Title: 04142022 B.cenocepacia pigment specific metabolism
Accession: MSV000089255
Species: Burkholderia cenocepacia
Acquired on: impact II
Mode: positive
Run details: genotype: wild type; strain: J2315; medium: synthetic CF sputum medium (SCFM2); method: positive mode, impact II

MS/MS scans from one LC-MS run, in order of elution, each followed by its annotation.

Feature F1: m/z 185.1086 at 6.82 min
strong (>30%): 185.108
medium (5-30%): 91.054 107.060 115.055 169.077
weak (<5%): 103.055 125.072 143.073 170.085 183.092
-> Likely formula C12H12N2 ([M+H]+, ion C12H13N2+).
Annotated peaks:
- 185.108 = C12H13N2+ (precursor)
- 169.077 = C11H9N2+ (loss of CH4)
- 115.055 = C9H7+ (loss of C3H6N2)
- 107.060 = C6H7N2+ (loss of C6H6)
- 103.055 = C8H7+ (loss of C4H6N2)
- 91.054 = C7H7+ (loss of C5H6N2)
Ranked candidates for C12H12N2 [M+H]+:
- 2-benzyl-5-methylpyrazine, Cc1cnc(Cc2ccccc2)cn1 (20%)
- 2-benzyl-3-methylpyrazine, Cc1nccnc1Cc1ccccc1 (16%)
- 2-benzyl-6-methylpyrazine, Cc1cncc(Cc2ccccc2)n1 (3%)
- none of these (61%)

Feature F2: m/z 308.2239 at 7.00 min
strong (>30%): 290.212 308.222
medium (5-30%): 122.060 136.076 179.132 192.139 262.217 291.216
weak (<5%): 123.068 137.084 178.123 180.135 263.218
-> Likely formula C18H29NO3 ([M+H]+, ion C18H30NO3+). Likely class: Pyridines and derivatives.
Annotated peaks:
- 308.222 = C18H30NO3+ (precursor)
- 290.212 = C18H28NO2+ (loss of H2O)
- 262.217 = C17H28NO+ (loss of CH2O2)
- 192.139 = C12H18NO+
- 136.076 = C8H10NO+
- 122.060 = C7H8NO+

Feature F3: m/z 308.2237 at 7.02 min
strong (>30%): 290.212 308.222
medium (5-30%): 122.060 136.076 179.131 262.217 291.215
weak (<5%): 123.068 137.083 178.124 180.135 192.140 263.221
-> Likely formula C18H29NO3 ([M+H]+, ion C18H30NO3+). Likely class: Pyridines and derivatives.
Annotated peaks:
- 308.222 = C18H30NO3+ (precursor)
- 290.212 = C18H28NO2+ (loss of H2O)
- 262.217 = C17H28NO+ (loss of CH2O2)
- 192.140 = C12H18NO+
- 178.124 = C11H16NO+
- 136.076 = C8H10NO+
- 122.060 = C7H8NO+

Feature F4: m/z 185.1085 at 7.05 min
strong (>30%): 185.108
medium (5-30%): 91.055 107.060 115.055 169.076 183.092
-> Likely formula C12H12N2 ([M+H]+, ion C12H13N2+).
Annotated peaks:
- 185.108 = C12H13N2+ (precursor)
- 169.076 = C11H9N2+ (loss of CH4)
- 115.055 = C9H7+ (loss of C3H6N2)
- 107.060 = C6H7N2+ (loss of C6H6)
- 91.055 = C7H7+ (loss of C5H6N2)

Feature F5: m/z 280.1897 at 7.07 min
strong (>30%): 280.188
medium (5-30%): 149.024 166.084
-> Composition C14H27NNaO3+; not identified further.
Annotated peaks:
- 280.188 = C14H27NNaO3+ (precursor)
- 166.084 = C7H13NNaO2+
Ranked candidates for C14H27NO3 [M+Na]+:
- N-Lauroylglycine, CCCCCCCCCCCC(=O)NCC(=O)O (16%)
- none of these (84%)

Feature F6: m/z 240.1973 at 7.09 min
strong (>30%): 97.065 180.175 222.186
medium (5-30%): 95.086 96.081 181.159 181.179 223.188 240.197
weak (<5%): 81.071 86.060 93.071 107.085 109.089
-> Likely formula C14H25NO2 ([M+H]+, ion C14H26NO2+).
Annotated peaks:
- 240.197 = C14H26NO2+ (precursor)
- 222.186 = C14H24NO+ (loss of H2O)
- 181.159 = C12H21O+ (loss of C2H5NO)
- 180.175 = C12H22N+ (loss of C2H4O2)
- 97.065 = C6H9O+
- 96.081 = C6H10N+
- 95.086 = C7H11+
- 86.060 = C4H8NO+
Ranked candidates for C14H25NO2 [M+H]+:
- N-[(2R,3S,8Z)-3-hydroxydodeca-8,11-dien-2-yl]acetamide, C=CCC=CCCCCC(O)C(C)NC(C)=O (11%)
- none of these (89%)

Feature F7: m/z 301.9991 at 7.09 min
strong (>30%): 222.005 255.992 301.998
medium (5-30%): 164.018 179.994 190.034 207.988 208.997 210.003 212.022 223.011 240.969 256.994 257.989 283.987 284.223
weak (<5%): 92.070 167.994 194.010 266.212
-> Likely formula C11H11NO3S3 ([M+H]+, ion C11H12NO3S3+).
Annotated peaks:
- 301.998 = C11H12NO3S3+ (precursor)
- 283.987 = C11H10NO2S3+ (loss of H2O)
- 255.992 = C10H10NOS3+ (loss of CH2O2)
- 222.005 = C10H8NOS2+ (loss of CH4O2S)
- 212.022 = C9H10NOS2+ (loss of C2H2O2S)
- 207.988 = C9H6NOS2+ (loss of C2H6O2S)
- 194.010 = C9H8NS2+
- 190.034 = C10H8NOS+
- 179.994 = C8H6NS2+
- 167.994 = C7H6NS2+
- 164.018 = C8H6NOS+

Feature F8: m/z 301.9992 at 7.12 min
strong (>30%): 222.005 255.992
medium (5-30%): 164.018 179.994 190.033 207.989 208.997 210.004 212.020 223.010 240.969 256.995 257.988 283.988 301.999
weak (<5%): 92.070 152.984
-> Likely formula C11H11NO3S3 ([M+H]+, ion C11H12NO3S3+).
Annotated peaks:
- 301.999 = C11H12NO3S3+ (precursor)
- 283.988 = C11H10NO2S3+ (loss of H2O)
- 255.992 = C10H10NOS3+ (loss of CH2O2)
- 222.005 = C10H8NOS2+ (loss of CH4O2S)
- 212.020 = C9H10NOS2+ (loss of C2H2O2S)
- 210.004 = C9H8NOS2+ (loss of C2H4O2S)
- 207.989 = C9H6NOS2+ (loss of C2H6O2S)
- 190.033 = C10H8NOS+
- 179.994 = C8H6NS2+
- 164.018 = C8H6NOS+
- 152.984 = C7H5S2+

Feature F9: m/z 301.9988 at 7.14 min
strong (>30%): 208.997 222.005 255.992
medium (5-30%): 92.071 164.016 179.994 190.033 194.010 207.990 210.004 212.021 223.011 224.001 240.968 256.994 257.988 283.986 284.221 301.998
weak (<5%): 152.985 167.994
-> Likely formula C11H11NO3S3 ([M+H]+, ion C11H12NO3S3+).
Annotated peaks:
- 301.998 = C11H12NO3S3+ (precursor)
- 283.986 = C11H10NO2S3+ (loss of H2O)
- 255.992 = C10H10NOS3+ (loss of CH2O2)
- 222.005 = C10H8NOS2+ (loss of CH4O2S)
- 212.021 = C9H10NOS2+ (loss of C2H2O2S)
- 210.004 = C9H8NOS2+ (loss of C2H4O2S)
- 207.990 = C9H6NOS2+ (loss of C2H6O2S)
- 194.010 = C9H8NS2+
- 190.033 = C10H8NOS+
- 179.994 = C8H6NS2+
- 167.994 = C7H6NS2+
- 164.016 = C8H6NOS+

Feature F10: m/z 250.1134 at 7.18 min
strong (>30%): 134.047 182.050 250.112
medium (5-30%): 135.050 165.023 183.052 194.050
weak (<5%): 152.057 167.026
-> Likely formula C11H15N5S ([M+H]+, ion C11H16N5S+). Likely class: Imidazopyrimidines.
Annotated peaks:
- 250.112 = C11H16N5S+ (precursor)
- 194.050 = C7H8N5S+ (loss of C4H8)
- 182.050 = C6H8N5S+ (loss of C5H8)
- 165.023 = C6H5N4S+ (loss of C5H11N)
- 134.047 = C5H4N5+
Ranked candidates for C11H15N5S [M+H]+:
- N-(3-methylbut-2-enyl)-2-methylsulfanyl-7H-purin-6-amine, CSc1nc(NCC=C(C)C)c2[nH]cnc2n1 (34%)
- none of these (66%)

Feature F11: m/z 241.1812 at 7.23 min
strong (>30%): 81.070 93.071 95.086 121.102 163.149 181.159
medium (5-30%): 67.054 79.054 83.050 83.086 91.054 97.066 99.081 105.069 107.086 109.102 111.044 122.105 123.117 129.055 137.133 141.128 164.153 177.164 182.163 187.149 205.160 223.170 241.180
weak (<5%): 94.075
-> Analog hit: FA 12:1;O | [M+H]+ | delta +26.0157 | +C2H2. So [M+H]+ of C14H24O3. The formula is firmer than the structure.
Annotated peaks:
- 241.180 = C14H25O3+ (precursor)
- 223.170 = C14H23O2+ (loss of H2O)
- 205.160 = C14H21O+ (loss of 2 H2O)
- 187.149 = C14H19+ (loss of 3 H2O)
- 181.159 = C12H21O+ (loss of C2H4O2)
- 163.149 = C12H19+ (loss of C2H6O3)
- 137.133 = C10H17+
- 123.117 = C9H15+
- 121.102 = C9H13+
- 109.102 = C8H13+
- 107.086 = C8H11+
- 105.069 = C8H9+
- 99.081 = C6H11O+
- 97.066 = C6H9O+
- 95.086 = C7H11+
- 93.071 = C7H9+
- 91.054 = C7H7+
- 83.086 = C6H11+
- 83.050 = C5H7O+
- 81.070 = C6H9+
- 79.054 = C6H7+
- 67.054 = C5H7+

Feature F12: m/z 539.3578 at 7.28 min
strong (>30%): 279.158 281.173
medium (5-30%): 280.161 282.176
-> Composition C28H52NaO8+; not identified further.
Annotated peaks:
- 281.173 = C14H26NaO4+

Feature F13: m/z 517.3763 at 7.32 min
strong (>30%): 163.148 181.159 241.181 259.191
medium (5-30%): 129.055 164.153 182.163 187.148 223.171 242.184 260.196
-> Composition C28H53O8+; not identified further.
Annotated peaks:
- 259.191 = C14H27O4+
- 241.181 = C14H25O3+
- 223.171 = C14H23O2+
- 187.148 = C14H19+
- 181.159 = C12H21O+
- 163.148 = C12H19+
- 129.055 = C6H9O3+

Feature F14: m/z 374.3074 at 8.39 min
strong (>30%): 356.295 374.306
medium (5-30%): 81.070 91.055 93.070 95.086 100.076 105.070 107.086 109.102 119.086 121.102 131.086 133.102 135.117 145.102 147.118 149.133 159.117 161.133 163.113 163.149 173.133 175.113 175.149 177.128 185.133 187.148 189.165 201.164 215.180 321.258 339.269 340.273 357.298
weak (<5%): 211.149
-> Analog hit: ChenoDeoxyCholic acid | CC(CCC(=O)O)C1CCC2C3C(O)CC4CC(O)CCC4(C)C3CCC12C | [M+H-H2O]+ | delta -0.9840 | +HN -O. That gives C24H40NO2+. Most simply O replaced by NH (such as acid to amide), position undetermined. The scaffold is a hypothesis.
Annotated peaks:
- 374.306 = C24H40NO2+ (precursor)
- 356.295 = C24H38NO+ (loss of H2O)
- 339.269 = C24H35O+ (loss of H2O + NH3)
- 321.258 = C24H33+ (loss of 2 H2O + NH3)
- 215.180 = C16H23+
- 201.164 = C15H21+
- 189.165 = C14H21+
- 177.128 = C12H17O+
- 175.149 = C13H19+
- 175.113 = C12H15O+
- 173.133 = C13H17+
- 163.149 = C12H19+
- 163.113 = C11H15O+
- 161.133 = C12H17+
- 159.117 = C12H15+
- 149.133 = C11H17+
- 147.118 = C11H15+
- 145.102 = C11H13+
- 135.117 = C10H15+
- 133.102 = C10H13+
- 131.086 = C10H11+
- 121.102 = C9H13+
- 119.086 = C9H11+
- 109.102 = C8H13+
- 107.086 = C8H11+
- 105.070 = C8H9+
- 100.076 = C5H10NO+
- 95.086 = C7H11+
- 93.070 = C7H9+
- 91.055 = C7H7+
- 81.070 = C6H9+

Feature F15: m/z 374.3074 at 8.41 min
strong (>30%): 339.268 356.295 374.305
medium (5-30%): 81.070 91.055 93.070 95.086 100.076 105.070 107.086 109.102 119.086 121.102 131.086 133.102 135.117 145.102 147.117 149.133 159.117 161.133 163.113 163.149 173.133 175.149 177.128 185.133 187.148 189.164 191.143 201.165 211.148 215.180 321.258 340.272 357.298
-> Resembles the [M+H-H2O]+ spectrum of ChenoDeoxyCholic acid (CC(CCC(=O)O)C1CCC2C3C(O)CC4CC(O)CCC4(C)C3CCC12C, m/z 375.2894); the precursor differs by +HN -O. That gives C24H40NO2+. Most simply O replaced by NH (such as acid to amide), position undetermined. The link is tentative.
Annotated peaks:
- 374.305 = C24H40NO2+ (precursor)
- 356.295 = C24H38NO+ (loss of H2O)
- 339.268 = C24H35O+ (loss of H2O + NH3)
- 321.258 = C24H33+ (loss of 2 H2O + NH3)
- 215.180 = C16H23+
- 201.165 = C15H21+
- 189.164 = C14H21+
- 187.148 = C14H19+
- 177.128 = C12H17O+
- 175.149 = C13H19+
- 173.133 = C13H17+
- 163.149 = C12H19+
- 163.113 = C11H15O+
- 161.133 = C12H17+
- 159.117 = C12H15+
- 149.133 = C11H17+
- 147.117 = C11H15+
- 145.102 = C11H13+
- 135.117 = C10H15+
- 133.102 = C10H13+
- 121.102 = C9H13+
- 119.086 = C9H11+
- 109.102 = C8H13+
- 107.086 = C8H11+
- 105.070 = C8H9+
- 95.086 = C7H11+
- 93.070 = C7H9+
- 91.055 = C7H7+
- 81.070 = C6H9+

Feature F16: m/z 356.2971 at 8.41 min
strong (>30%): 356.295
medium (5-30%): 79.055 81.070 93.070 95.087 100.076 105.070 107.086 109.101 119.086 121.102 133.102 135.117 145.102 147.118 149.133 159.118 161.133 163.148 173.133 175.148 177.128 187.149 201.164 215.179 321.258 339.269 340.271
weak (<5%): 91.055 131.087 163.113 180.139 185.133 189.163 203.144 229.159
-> Composition C24H38NO+; not identified further. Likely class: Steroids and steroid derivatives.
Annotated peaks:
- 356.295 = C24H38NO+ (precursor)
- 339.269 = C24H35O+ (loss of NH3)
- 321.258 = C24H33+ (loss of H2O + NH3)
- 229.159 = C16H21O+
- 215.179 = C16H23+
- 203.144 = C14H19O+
- 201.164 = C15H21+
- 189.163 = C14H21+
- 187.149 = C14H19+
- 185.133 = C14H17+
- 180.139 = C11H18NO+
- 177.128 = C12H17O+
- 175.148 = C13H19+
- 173.133 = C13H17+
- 163.148 = C12H19+
- 163.113 = C11H15O+
- 161.133 = C12H17+
- 159.118 = C12H15+
- 149.133 = C11H17+
- 147.118 = C11H15+
- 145.102 = C11H13+
- 135.117 = C10H15+
- 133.102 = C10H13+
- 131.087 = C10H11+
- 121.102 = C9H13+
- 119.086 = C9H11+
- 109.101 = C8H13+
- 107.086 = C8H11+
- 105.070 = C8H9+
- 100.076 = C5H10NO+
- 95.087 = C7H11+
- 93.070 = C7H9+
- 91.055 = C7H7+
- 81.070 = C6H9+
- 79.055 = C6H7+

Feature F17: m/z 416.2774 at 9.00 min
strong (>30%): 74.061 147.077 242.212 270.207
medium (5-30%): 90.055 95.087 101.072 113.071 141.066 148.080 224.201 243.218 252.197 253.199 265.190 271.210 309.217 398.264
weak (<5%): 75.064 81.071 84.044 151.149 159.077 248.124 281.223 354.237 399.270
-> Likely formula C20H37N3O6 ([M+H]+, ion C20H38N3O6+). Likely class: Carboxylic acids and derivatives.
Annotated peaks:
- 398.264 = C20H36N3O5+ (loss of H2O)
- 309.217 = C17H29N2O3+
- 281.223 = C16H29N2O2+
- 270.207 = C15H28NO3+
- 265.190 = C15H25N2O2+
- 252.197 = C15H26NO2+
- 242.212 = C14H28NO2+
- 224.201 = C14H26NO+
- 151.149 = C11H19+
- 147.077 = C5H11N2O3+
- 141.066 = C6H9N2O2+
- 113.071 = C5H9N2O+
- 101.072 = C4H9N2O+
- 95.087 = C7H11+
- 90.055 = C3H8NO2+
- 74.061 = C3H8NO+

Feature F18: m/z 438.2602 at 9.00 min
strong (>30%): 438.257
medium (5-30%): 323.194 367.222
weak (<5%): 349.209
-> Likely formula C20H37N3O6 ([M+Na]+, ion C20H37N3NaO6+).
Annotated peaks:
- 438.257 = C20H37N3NaO6+ (precursor)
- 349.209 = C17H30N2NaO4+ (loss of C3H7NO2)
- 323.194 = C15H28N2NaO4+
